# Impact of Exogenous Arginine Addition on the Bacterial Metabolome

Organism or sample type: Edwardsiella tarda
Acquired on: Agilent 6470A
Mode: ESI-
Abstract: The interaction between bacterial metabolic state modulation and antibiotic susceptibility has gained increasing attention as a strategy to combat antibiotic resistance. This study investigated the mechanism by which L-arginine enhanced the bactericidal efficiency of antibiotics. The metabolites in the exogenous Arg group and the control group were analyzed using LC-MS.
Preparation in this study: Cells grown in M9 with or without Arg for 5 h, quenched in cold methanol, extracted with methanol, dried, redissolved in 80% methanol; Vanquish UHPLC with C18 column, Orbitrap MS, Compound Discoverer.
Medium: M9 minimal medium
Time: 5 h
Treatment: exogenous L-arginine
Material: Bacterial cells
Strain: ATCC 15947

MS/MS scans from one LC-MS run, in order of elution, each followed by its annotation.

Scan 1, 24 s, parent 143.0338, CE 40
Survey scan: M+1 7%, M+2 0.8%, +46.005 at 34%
{[55.0177] 14 [C3H3O- (C3H4O3 lost)]; [67.0177] 34 [C4H3O- (C2H4O3 lost)]; [71.0125] 45 [C3H3O2- (C3H4O2 lost)]; [83.0125] 32 [C4H3O2- (C2H4O2 lost)]; [99.0076] 25 [C4H3O3- (C2H4O lost)]; [100.0153] 19; [111.0075] 70 [C5H3O3- (CH4O lost)]; [127.9739] 17; [128.0104] 79; [143.0338] 100 [C6H7O4- precursor]}
Result: Composition C6H7O4-; not identified further. (p = 0.91)

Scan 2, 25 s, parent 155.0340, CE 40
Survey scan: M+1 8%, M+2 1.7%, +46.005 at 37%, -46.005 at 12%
{[67.0177] 16 [C4H3O- (C3H4O3 lost)]; [95.0126] 70 [C5H3O2- (C2H4O2 lost)]; [96.9919] 17 [C4HO3- (C3H6O lost)]; [111.0075] 27 [C5H3O3- (C2H4O lost)]; [112.0154] 53; [123.0075] 42; [127.0024] 21 [C5H3O4- (C2H4 lost)]; [140.0104] 100; [141.0184] 16 [C6H5O4- (CH2 lost)]; [155.0340] 50 [C7H7O4- precursor]}
Result: Composition C7H7O4-; not identified further. (p = 0.92)

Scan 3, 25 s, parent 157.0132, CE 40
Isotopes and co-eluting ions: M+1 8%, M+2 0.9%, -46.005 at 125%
{[68.9969] 100 [C3HO2- (C3H4O3 lost)]; [71.0126] 24 [C3H3O2- (C3H2O3 lost)]; [83.0126] 22 [C4H3O2- (C2H2O3 lost)]; [96.9918] 41 [C4HO3- (C2H4O2 lost)]; [97.0281] 29; [99.0075] 29 [C4H3O3- (C2H2O2 lost)]; [127.0025] 40 [C5H3O4- (CH2O lost)]; [129.0181] 58 [C5H5O4- (CO lost)]; [142.0260] 45; [157.0131] 74 [C6H5O5- precursor]}
Result: Composition C6H5O5-; not identified further. (p = 0.91)

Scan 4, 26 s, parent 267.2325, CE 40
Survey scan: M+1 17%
{[59.0126] 2 [C2H3O2-]; [60.0379] 1; [71.0128] 1 [C3H3O2-]; [267.2326] 100 [C17H31O2- precursor]}
Result: Composition C17H31O2-; not identified further. (p = 0.92)

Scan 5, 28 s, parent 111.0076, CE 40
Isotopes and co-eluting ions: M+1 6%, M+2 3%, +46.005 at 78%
{[55.0177] 17 [C3H3O- (C2O2 lost)]; [67.0177] 18 [C4H3O- (CO2 lost)]; [68.0131] 1; [68.9970] 1 [C3HO2- (C2H2O lost)]; [70.0285] 3; [71.0126] 3; [79.9561] 7; [83.0126] 30 [C4H3O2- (CO lost)]; [83.0491] 2; [111.0076] 100 [C5H3O3- precursor]}
Result: Tentative composition C5H3O3-. (p = 0.75)

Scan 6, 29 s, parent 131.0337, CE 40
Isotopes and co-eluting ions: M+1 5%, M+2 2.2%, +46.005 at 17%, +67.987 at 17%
{[59.0125] 12 [C2H3O2- (C3H4O2 lost)]; [68.9968] 10 [C3HO2- (C2H6O2 lost)]; [71.0129] 12 [C3H3O2- (C2H4O2 lost)]; [72.9918] 22 [C2HO3- (C3H6O lost)]; [87.0077] 9 [C3H3O3- (C2H4O lost)]; [87.0435] 19 [C4H7O2- (CO2 lost)]; [99.0078] 42 [C4H3O3- (CH4O lost)]; [100.9868] 89 [C3HO4- (C2H6 lost)]; [116.0105] 100; [131.0343] 26 [C5H7O4- precursor]}
Result: Composition C5H7O4-; not identified further. (p = 0.92)

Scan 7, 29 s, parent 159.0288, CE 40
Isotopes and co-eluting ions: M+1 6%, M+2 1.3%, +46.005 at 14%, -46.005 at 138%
{[68.9970] 33 [C3HO2- (C3H6O3 lost)]; [71.0126] 31 [C3H3O2- (C3H4O3 lost)]; [72.9918] 14; [83.0127] 19 [C4H3O2- (C2H4O3 lost)]; [85.0284] 15 [C4H5O2- (C2H2O3 lost)]; [87.0072] 13 [C3H3O3- (C3H4O2 lost)]; [99.0076] 100 [C4H3O3- (C2H4O2 lost)]; [127.0025] 18; [144.0054] 37; [159.0294] 39 [C6H7O5- precursor]}
Result: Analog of 1,6-anhydro-b-glucose (OC1C2COC(O2)C(O)C1O); mass difference -2.0157, -H2. So [M-H]- of C6H8O5. The link is tentative.

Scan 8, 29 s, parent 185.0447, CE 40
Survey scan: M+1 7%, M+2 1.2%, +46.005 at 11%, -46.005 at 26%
{[68.9968] 26 [C3HO2-]; [83.0125] 31 [C4H3O2-]; [99.0074] 21 [C4H3O3- (C4H6O2 lost)]; [111.0076] 100 [C5H3O3- (C3H6O2 lost)]; [125.0227] 23 [C6H5O3- (C2H4O2 lost)]; [127.0025] 53 [C5H3O4- (C3H6O lost)]; [153.0183] 24 [C7H5O4- (CH4O lost)]; [157.0138] 21 [C6H5O5- (C2H4 lost)]; [170.0211] 57; [185.0446] 34 [C8H9O5- precursor]}
Result: Tentative composition C8H9O5-. (p = 0.77)

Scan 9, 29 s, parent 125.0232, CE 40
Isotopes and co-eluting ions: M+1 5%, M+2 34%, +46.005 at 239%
{[68.9969] 12 [C3HO2- (C3H4O lost)]; [69.0334] 30 [C4H5O- (C2O2 lost)]; [81.0333] 10 [C5H5O- (CO2 lost)]; [82.0047] 10; [82.0287] 16; [96.9919] 44 [C4HO3- (C2H4 lost)]; [97.0283] 49 [C5H5O2- (CO lost)]; [97.9997] 22; [109.9996] 33; [125.0235] 100 [C6H5O3- precursor]}
Result: Composition C6H5O3-; not identified further. (p = 0.91)

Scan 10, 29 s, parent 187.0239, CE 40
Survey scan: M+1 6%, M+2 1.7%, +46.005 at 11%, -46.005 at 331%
{[68.9971] 45 [C3HO2-]; [71.0127] 36 [C3H3O2-]; [83.0127] 33 [C4H3O2-]; [99.0077] 100 [C4H3O3- (C3H4O3 lost)]; [111.0076] 37 [C5H3O3- (C2H4O3 lost)]; [113.0230] 33 [C5H5O3- (C2H2O3 lost)]; [127.0025] 36 [C5H3O4- (C2H4O2 lost)]; [157.0130] 22 [C6H5O5- (CH2O lost)]; [159.0292] 28 [C6H7O5- (CO lost)]; [187.0236] 48 [C7H7O6- precursor]}
Result: Composition C7H7O6-; not identified further. (p = 0.91)

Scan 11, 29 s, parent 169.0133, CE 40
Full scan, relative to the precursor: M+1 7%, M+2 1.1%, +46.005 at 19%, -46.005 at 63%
{[65.0019] 19 [C4HO-]; [97.0284] 31 [C5H5O2- (C2O3 lost)]; [97.9999] 25; [109.9998] 45; [111.0075] 36 [C5H3O3- (C2H2O2 lost)]; [125.0232] 29 [C6H5O3- (CO2 lost)]; [125.9948] 81; [141.0181] 53 [C6H5O4- (CO lost)]; [153.9899] 94; [169.0133] 100 [C7H5O5- precursor]}
Result: Composition C7H5O5-; not identified further. (p = 0.92)

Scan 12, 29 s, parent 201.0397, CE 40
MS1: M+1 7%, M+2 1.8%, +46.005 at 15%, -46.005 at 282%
{[71.0126] 28 [C3H3O2-]; [99.0077] 61 [C4H3O3-]; [111.0074] 37 [C5H3O3- (C3H6O3 lost)]; [113.0231] 38 [C5H5O3- (C3H4O3 lost)]; [125.9949] 50; [141.0180] 30 [C6H5O4- (C2H4O2 lost)]; [169.0132] 35 [C7H5O5- (CH4O lost)]; [173.0447] 34 [C7H9O5- (CO lost)]; [186.0161] 28; [201.0400] 100 [C8H9O6- precursor]}
Result: Tentative composition C8H9O6-. (p = 0.80)

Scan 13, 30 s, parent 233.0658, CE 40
{[71.0129] 93 [C3H3O2-]; [72.9918] 100 [C2HO3-]; [122.9024] 80}
Result: Composition C9H13O7-; not identified further. Another ion of the same compound would help confirm this. (p = 0.92)

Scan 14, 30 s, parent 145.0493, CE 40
{[54.9674] 7; [71.0125] 8 [C3H3O2- (C3H6O2 lost)]; [85.9996] 11; [99.0801] 10; [101.0598] 7 [C5H9O2- (CO2 lost)]; [113.0231] 100 [C5H5O3- (CH4O lost)]; [115.0022] 7 [C4H3O4- (C2H6 lost)]; [126.9635] 39; [130.0963] 7; [145.0490] 13 [C6H9O4- precursor]}
Result: Composition C6H9O4-; not identified further. (p = 0.90)

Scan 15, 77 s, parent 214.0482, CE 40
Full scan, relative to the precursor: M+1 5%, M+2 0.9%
{[78.9579] 99 [O3P-]; [96.9684] 1; [123.8767] 4; [139.9792] 1; [140.0107] 76 [C2H7NO4P- (C3H6O2 lost)]; [152.9948] 20 [C3H6O5P- (C2H7NO lost)]; [155.8666] 3; [171.0057] 1; [214.0481] 100 [C5H13NO6P- precursor]}
Result: Composition C5H13NO6P-; not identified further. Likely class: Glycerophospholipids. (p = 1.00)

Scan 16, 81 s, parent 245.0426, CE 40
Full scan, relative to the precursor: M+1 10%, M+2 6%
{[61.9872] 35; [78.9577] 83 [O3P-]; [116.9270] 9; [124.8898] 32; [152.9946] 65 [C3H6O5P- (C3H8O3 lost)]; [154.9029] 9; [159.1127] 11; [171.0056] 32 [C3H8O6P- (C3H6O2 lost)]; [186.8655] 11; [245.0426] 100 [C6H14O8P- precursor]}
Result: Composition C6H14O8P-; not identified further. Another ion of the same compound would help confirm this. (p = 0.90)

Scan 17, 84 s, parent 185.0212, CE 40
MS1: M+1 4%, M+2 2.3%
{[78.9578] 68 [O3P-]; [110.8947] 4; [110.9841] 100 [CH4O4P- (C3H6O2 lost)]; [116.9273] 23; [126.9038] 2; [138.8896] 6; [140.8988] 5; [152.9948] 7 [C3H6O5P- (CH4O lost)]; [156.8938] 5; [185.0213] 56 [C4H10O6P- precursor]}
Result: Composition C4H10O6P-; not identified further. Likely class: Organic phosphoric acids and derivatives. (p = 1.00)

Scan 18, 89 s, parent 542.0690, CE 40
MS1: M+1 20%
{[78.9578] 100 [O3P-]; [96.9685] 19 [H2O4P-]; [134.0457] 11; [158.9244] 14; [176.9353] 6; [218.7822] 7; [218.8079] 25; [346.0553] 41; [408.9370] 4 [C11H7O13P2-]; [542.0697] 30 [C15H22N5O13P2- precursor]}
Result: Ion C15H22N5O13P2-, likely [M-H]- of C15H23N5O13P2; structure open. Likely class: Purine nucleotides. (p = 0.96)

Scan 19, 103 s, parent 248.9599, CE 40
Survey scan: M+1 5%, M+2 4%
{[58.9901] 8; [68.9945] 48 [CF3-]; [99.9243] 5; [112.9843] 100 [C2F3O2-]; [136.9083] 10; [152.9770] 12; [154.9728] 60 [C2F4NaO2- (C2F2O2 lost)]; [204.8971] 7; [220.2780] 16; [248.9605] 7 [C4F6NaO4- precursor]}
Result: Composition C4F6NaO4-; not identified further. Another ion of the same compound would help confirm this. (p = 0.94)

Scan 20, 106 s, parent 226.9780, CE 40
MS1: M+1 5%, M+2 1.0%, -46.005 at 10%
{[68.9946] 82 [CF3-]; [112.9616] 1; [112.9844] 100 [C2F3O2-]; [221.7782] 1}
Result: Composition C4HF6O4-; not identified further. (p = 0.96)

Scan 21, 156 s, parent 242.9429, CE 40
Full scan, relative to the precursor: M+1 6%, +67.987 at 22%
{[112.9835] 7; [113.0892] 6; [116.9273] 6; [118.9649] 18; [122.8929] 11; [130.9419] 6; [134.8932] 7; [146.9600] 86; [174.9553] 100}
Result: No confident match or formula.

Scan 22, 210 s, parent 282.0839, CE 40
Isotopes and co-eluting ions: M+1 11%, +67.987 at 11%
{[103.9190] 4; [107.0347] 3; [108.0191] 7 [C4H2N3O-]; [133.0144] 23; [150.0411] 100 [C5H4N5O- (*n1cnc2c(=O)nc(N)[nH]c21)]; [164.9305] 3; [218.9603] 9; [218.9863] 4; [263.8405] 2; [282.0840] 40 [C10H12N5O5- precursor]}
Result: C10H13N5O5, seen as [M-H]-. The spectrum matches Guanosine, C(O)C1OC(n2cnc3c(=O)nc(N)[nH]c32)C(O)C1O (MSI level 2). Belongs to Nucleosides, nucleotides, and analogues / Purine nucleosides.

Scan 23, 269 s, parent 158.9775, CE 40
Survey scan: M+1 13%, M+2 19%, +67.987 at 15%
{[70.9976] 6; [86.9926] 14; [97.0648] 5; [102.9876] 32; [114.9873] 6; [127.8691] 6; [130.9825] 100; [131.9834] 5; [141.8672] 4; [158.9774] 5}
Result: No annotation.

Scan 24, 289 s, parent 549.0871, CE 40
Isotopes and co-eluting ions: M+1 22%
{[78.9579] 33 [O3P-]; [93.1285] 8; [96.9684] 14 [H2O4P-]; [111.0186] 100 [C4H3N2O2-]; [211.0005] 13; [385.8189] 10; [437.0623] 28; [549.0873] 49 [C18H22N4O14P- precursor]}
Result: Composition C18H22N4O14P-; not identified further. Likely class: Pyrimidine nucleotides. (p = 0.99)

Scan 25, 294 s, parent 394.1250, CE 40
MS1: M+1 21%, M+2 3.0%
{[92.0491] 6 [C6H6N-]; [102.0549] 43 [C4H8NO2-]; [128.0342] 100 [C5H6NO3-]; [135.0549] 6 [C7H7N2O-]; [136.0394] 25 [C7H6NO2-]; [146.0448] 67 [C5H8NO4-]; [247.0713] 5 [C12H11N2O4-]; [265.0826] 8 [C12H13N2O5-]; [376.1138] 19 [C17H18N3O7- (H2O lost)]; [394.1251] 67 [C17H20N3O8- precursor]}
Result: Ion C17H20N3O8-, likely [M-H]- of C17H21N3O8; structure open. Likely class: Carboxylic acids and derivatives. (p = 0.99).
Structure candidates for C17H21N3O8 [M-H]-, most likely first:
- 0.08 Nc1ccc(C(=O)NC(CCC(=O)O)C(=O)NC(CCC(=O)O)C(=O)O)cc1
- 0.07 Nc1ccc(C(=O)NC(CCC(=O)NC(CCC(=O)O)C(=O)O)C(=O)O)cc1 (in silico)
- 0.85 not listed

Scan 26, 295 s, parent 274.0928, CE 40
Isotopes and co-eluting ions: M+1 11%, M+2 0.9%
{[58.0286] 5 [C2H4NO-]; [71.0126] 5 [C3H3O2-]; [89.0231] 65 [C3H5O3-]; [100.0391] 7 [C4H6NO2-]; [112.0390] 3 [C5H6NO2-]; [124.0390] 1; [142.0496] 2; [202.0716] 4 [C8H12NO5- (C3H4O2 lost)]; [232.0812] 5 [C9H14NO6- (C2H2O lost)]; [274.0931] 100 [C11H16NO7- precursor]}
Result: Composition C11H16NO7-; not identified further. (p = 1.00)

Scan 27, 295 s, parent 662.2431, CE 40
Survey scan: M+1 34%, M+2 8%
{[102.0547] 15 [C4H8NO2-]; [128.0340] 100 [C5H6NO3-]; [146.0448] 24 [C5H8NO4-]; [232.1089] 9; [239.0671] 5; [257.0786] 4; [275.0884] 6; [619.2364] 15 [C30H34F3N4O7- (HNCO lost)]; [644.2358] 3; [662.2429] 32 [C31H35F3N5O8- precursor]}
Result: Formula C31H36F3N5O8 ([M-H]-), rings plus double bonds: 15. No structure assigned.

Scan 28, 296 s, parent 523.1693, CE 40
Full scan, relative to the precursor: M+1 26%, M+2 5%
{[102.0548] 17 [C4H8NO2-]; [128.0342] 100 [C5H6NO3-]; [136.0392] 12 [C7H6NO2-]; [146.0447] 25 [C5H8NO4-]; [239.0666] 4 [C10H11N2O5-]; [257.0772] 8 [C10H13N2O6-]; [275.0884] 9 [C10H15N2O7-]; [394.1247] 5 [C17H20N3O8-]; [505.1573] 9 [C22H25N4O10- (H2O lost)]; [523.1677] 56 [C22H27N4O11- precursor]}
Result: Ion C22H27N4O11-, likely [M-H]- of C22H28N4O11; structure open. (p = 0.92).
Structure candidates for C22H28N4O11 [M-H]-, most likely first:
- 0.49 Nc1ccc(C(=O)NC(CCC(=O)NC(CCC(=O)NC(CCC(=O)O)C(=O)O)C(=O)O)C(=O)O)cc1
- 0.03 Nc1ccc(C(=O)NC(CCC(=O)O)C(=O)NC(CCC(=O)O)C(=O)NC(CCC(=O)O)C(=O)O)cc1
- 0.48 not listed

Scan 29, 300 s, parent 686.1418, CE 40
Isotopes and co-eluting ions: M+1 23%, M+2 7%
{[78.9578] 100 [O3P- metaphosphate]; [96.9685] 9 [H2O4P- dihydrogen phosphate]; [128.0352] 5 [C5H6NO3-]; [134.0455] 9; [158.9240] 9; [272.9573] 5; [339.0792] 16; [383.3133] 6; [419.0462] 7; [686.1382] 38 [C21H34N7O13P2S- precursor]}
Result: [M-H]- of C21H35N7O13P2S: 3'-Dephosphocoenzyme A, CC(C)(COP(=O)(O)OP(=O)(O)OCC1OC(n2cnc3c(N)ncnc32)C(O)C1O)C(O)C(=O)NCCC(=O)NCCS. Likely class: Purine nucleotides. (p = 0.96).
Structure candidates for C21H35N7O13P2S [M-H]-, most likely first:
- 0.96 3'-Dephosphocoenzyme A, CC(C)(COP(=O)(O)OP(=O)(O)OCC1OC(n2cnc3c(N)ncnc32)C(O)C1O)C(O)C(=O)NCCC(=O)NCCS
- 0.04 not listed

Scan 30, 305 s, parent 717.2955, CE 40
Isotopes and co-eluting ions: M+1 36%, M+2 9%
{[87.0551] 7 [C3H7N2O-]; [88.0391] 17 [C3H6NO2-]; [124.0391] 7 [C6H6NO2-]; [128.0340] 21 [C5H6NO3-]; [129.0656] 7 [C5H9N2O2-]; [238.1191] 9 [C11H16N3O3-]; [282.1091] 8 [C12H16N3O5-]; [371.1560] 9; [457.1927] 8; [717.2955] 100 [C29H45N6O15- precursor]}
Result: Composition C29H45N6O15-; not identified further. Likely class: Carboxylic acids and derivatives. (p = 0.94)

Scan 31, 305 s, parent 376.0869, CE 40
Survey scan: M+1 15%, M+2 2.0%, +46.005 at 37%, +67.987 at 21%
{[172.0225] 4; [176.0563] 5; [198.0391] 17; [203.0439] 8; [204.0517] 8; [219.0729] 4; [219.0997] 8; [226.0340] 100; [244.0446] 49 [C8H7N5NaO3-]; [376.0868] 65 [C13H15N5NaO7- precursor]}
Result: Ion C13H15N5NaO7-, likely [M+Na-2H]- of C13H17N5O7; structure open. Likely class: Purine nucleosides. Another ion of the same compound would help confirm this. (p = 0.93)

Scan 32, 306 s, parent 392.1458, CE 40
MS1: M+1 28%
{[78.9578] 7; [113.0705] 31 [C5H9N2O-]; [119.0484] 9; [180.0658] 12 [C9H10NO3-]; [211.0717] 23 [C9H11N2O4-]; [218.0982] 32 [C16H12N-]; [218.1252] 29; [277.1190] 100 [C14H17N2O4-]; [324.0946] 10; [392.1443] 34 [C18H22N3O7- precursor]}
Result: Ion C18H22N3O7-, likely [M-H]- of C18H23N3O7; structure open. (p = 0.95).
Structure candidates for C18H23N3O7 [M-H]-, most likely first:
- 0.44 Asp-Pro-Tyr, NC(CC(=O)O)C(=O)N1CCCC1C(=O)NC(Cc1ccc(O)cc1)C(=O)O
- 0.56 not listed

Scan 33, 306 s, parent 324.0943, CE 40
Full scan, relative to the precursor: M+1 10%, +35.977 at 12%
{[107.0351] 9; [108.0440] 18 [C6H6NO-]; [133.0143] 23; [150.0409] 100; [164.0570] 7; [192.0516] 16 [C7H6N5O2-]; [217.9747] 33; [218.0017] 29; [282.0843] 30 [C10H12N5O5- (C2H2O lost)]; [324.0940] 40 [C12H14N5O6- precursor]}
Result: Ion C12H14N5O6-, likely [M-H]- of C12H15N5O6; structure open. Likely class: Purine nucleosides. (p = 0.94).
Structure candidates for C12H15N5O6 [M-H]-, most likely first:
- 0.24 CC(=O)NC1=NC(=O)C2N=CN(C3OC(CO)C(O)C3O)C2=N1
- 0.04 CC(=O)OCC1OC(n2cnc3c(=O)[nH]c(N)nc32)C(O)C1O
- 0.72 not listed

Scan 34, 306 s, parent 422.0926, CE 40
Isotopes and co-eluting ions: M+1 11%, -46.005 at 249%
{[128.0346] 11 [C5H6NO3-]; [178.0726] 24; [197.2133] 10; [218.8274] 83; [226.0336] 100; [244.0448] 40; [354.1064] 20 [C13H16N5O7- (CHNaO2 lost)]; [376.0868] 99 [C13H15N5NaO7- (CH2O2 lost)]}
Result: Composition C14H17N5NaO9-; not identified further. Likely class: Purine nucleosides. Another ion of the same compound would help confirm this. (p = 0.92)

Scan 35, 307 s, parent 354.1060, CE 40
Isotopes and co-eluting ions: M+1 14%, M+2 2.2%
{[106.0271] 7; [133.0143] 10; [135.0664] 13; [149.0332] 14; [150.0410] 9; [178.0727] 100 [C7H8N5O-]; [204.0520] 6; [222.0624] 5 [C8H8N5O3-]; [310.1155] 11 [C12H16N5O5- (CO2 lost)]; [354.1053] 74 [C13H16N5O7- precursor]}
Result: Ion C13H16N5O7-, likely [M-H]- of C13H17N5O7; structure open. Likely class: Purine nucleosides. (p = 1.00).
Structure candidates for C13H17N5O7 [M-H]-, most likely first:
- 0.17 CC(Nc1nc(O)c2ncn(C3OC(CO)C(O)C3O)c2n1)C(=O)O
- 0.03 CC(C(=O)O)C12N=CN(C3OC(CO)C(O)C3O)C1=NC(=N)NC2=O
- 0.80 not listed

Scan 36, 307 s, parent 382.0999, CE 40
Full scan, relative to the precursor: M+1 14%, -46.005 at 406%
{[71.0126] 6 [C3H3O2-]; [78.9577] 38; [96.9683] 5; [115.0024] 11 [C4H3O4-]; [134.0459] 100; [158.9231] 4; [162.0771] 7; [206.0673] 26 [C8H8N5O2-]; [250.0579] 4; [382.1001] 44 [C14H16N5O8- precursor]}
Result: Composition C14H16N5O8-; not identified further. (p = 0.99)

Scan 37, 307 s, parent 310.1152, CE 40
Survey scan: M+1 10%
{[106.0270] 6; [133.0143] 11; [135.0662] 15; [146.9598] 11; [149.0328] 11; [174.9556] 23; [178.0725] 100 [C7H8N5O-]; [220.0362] 10 [C9H6N3O4- (C3H10N2O lost)]; [220.0624] 10; [310.1160] 51 [C12H16N5O5- precursor]}
Result: Ion C12H16N5O5-, likely [M-H]- of C12H17N5O5; structure open. Likely class: Purine nucleosides. (p = 0.96).
Structure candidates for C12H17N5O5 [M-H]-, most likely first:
- 0.09 CCNc1nc2c(ncn2C2OC(CO)C(O)C2O)c(=O)[nH]1
- 0.05 N2,N2-Dimethylguanosine, CN(C)c1nc2c(ncn2C2OC(CO)C(O)C2O)c(=O)[nH]1
- 0.86 not listed

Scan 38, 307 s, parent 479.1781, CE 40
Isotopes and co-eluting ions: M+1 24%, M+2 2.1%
{[78.9578] 14; [103.0501] 15 [C3H7N2O2-]; [113.0706] 30 [C5H9N2O-]; [119.0492] 13 [C8H7O-]; [171.0764] 8 [C7H11N2O3-]; [180.0666] 7 [C9H10NO3-]; [201.0498] 15 [C7H9N2O5-]; [218.7817] 32; [277.1192] 100 [C14H17N2O4-]; [479.1778] 60 [C21H27N4O9- precursor]}
Result: Ion C21H27N4O9-, likely [M-H]- of C21H28N4O9; structure open. (p = 0.98).
Structure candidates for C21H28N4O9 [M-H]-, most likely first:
- 0.17 NC(CO)C(=O)NC(CC(=O)O)C(=O)N1CCCC1C(=O)NC(Cc1ccc(O)cc1)C(=O)O (in silico)
- 0.83 not listed
